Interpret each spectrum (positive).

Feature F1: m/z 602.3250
80.0501	20	C5H6N+
97.0653	22	C6H9O+
132.0809	17	C9H10N+
133.0887	15
168.1020	11	C9H14NO2+
208.0888	100
296.1412	16	C15H23NO3P+
359.2217	15	C22H31O4+
584.3141	27	C33H47NO6P+ (loss of H2O)
602.3245	55	C33H49NO7P+ precursor
Result: Best formula C33H48NO7P as [M+H]+; not identified further. Retention 9.9 min.

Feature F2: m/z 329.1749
93.0705	19	C7H9+
95.0497	30	C6H7O+
107.0860	21	C8H11+
119.0858	22	C9H11+
133.1014	40
241.1224	82	C16H17O2+ (loss of C4H8O2)
243.1745	23	C17H23O+ (loss of C3H2O3)
283.1697	28	C19H23O2+ (loss of CH2O2)
311.1649	100	C20H23O3+ (loss of H2O)
329.1743	64	C20H25O4+ precursor
Result: Ion formula C20H25O4+; adduct and structure open. Retention 9.9 min.

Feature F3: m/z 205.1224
83.0498	36	C5H7O+
121.1014	38
135.0806	19	C9H11O+ (loss of C4H6O)
145.1014	38
149.0963	32	C10H13O+ (loss of C3H4O)
159.1171	32
163.1119	30	C11H15O+ (loss of C2H2O)
187.1119	21	C13H15O+ (loss of H2O)
187.1484	21
205.1226	100	C13H17O2+ precursor
Result: Ion formula C13H17O2+; adduct and structure open. Retention 10.0 min.

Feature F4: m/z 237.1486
93.0704	6	C7H9+
107.0860	8	C8H11+
121.1015	7
145.1012	6
159.1171	7
161.1328	8	C12H17+ (loss of C2H4O3)
163.0390	11
177.1273	8	C12H17O+ (loss of C2H4O2)
208.1095	11	C12H16O3+•
237.1493	100	C14H21O3+ precursor
Result: Ion formula C14H21O3+; adduct and structure open. Retention 10.0 min.

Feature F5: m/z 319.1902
97.0290	38	C5H5O2+
119.0860	30	C9H11+
133.1013	35
161.0962	38
175.1119	24	C12H15O+
189.1275	29	C13H17O+
217.1223	94	C14H17O2+
287.1645	23	C18H23O3+ (loss of CH4O)
301.1805	26	C19H25O3+ (loss of H2O)
319.1907	100	C19H27O4+ precursor
Result: Ion formula C19H27O4+; adduct and structure open. Retention 10.0 min.

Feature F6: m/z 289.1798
95.0861	13	C7H11+
119.0859	15	C9H11+
145.1013	15
155.0705	37	C8H11O3+
159.1172	13
229.1591	14	C16H21O+ (loss of C2H4O2)
231.1381	79	C15H19O2+ (loss of C3H6O)
243.1747	12	C17H23O+ (loss of CH2O2)
271.1696	29	C18H23O2+ (loss of H2O)
289.1799	100	C18H25O3+ precursor
Result: Ion formula C18H25O3+; adduct and structure open. Retention 10.0 min.

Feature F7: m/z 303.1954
95.0861	12	C7H11+
107.0860	10	C8H11+
123.0808	17	C8H11O+
133.1014	12
151.0755	25	C9H11O2+
161.0961	11
189.1276	11	C13H17O+
207.1379	13	C13H19O2+ (loss of C6H8O)
285.1844	13
303.1950	100	C19H27O3+ precursor
Result: Ion formula C19H27O3+; adduct and structure open. Retention 9.9 min.

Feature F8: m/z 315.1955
95.0497	5	C6H7O+
105.0339	20	C7H5O+
119.0860	6	C9H11+
121.1014	6
133.1012	8
145.1013	6
149.0598	100	C9H9O2+
269.1900	6	C19H25O+ (loss of CH2O2)
297.1852	11	C20H25O2+ (loss of H2O)
315.1954	24	C20H27O3+ precursor
Result: Ion formula C20H27O3+; adduct and structure open. Retention 9.9 min.

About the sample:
Source given for the study: environmental samples
Mass spectrometer: Q Exactive
Preparation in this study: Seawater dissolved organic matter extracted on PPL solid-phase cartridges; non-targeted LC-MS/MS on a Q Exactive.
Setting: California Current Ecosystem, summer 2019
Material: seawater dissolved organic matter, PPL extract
Extract: PPL solid-phase extraction
Data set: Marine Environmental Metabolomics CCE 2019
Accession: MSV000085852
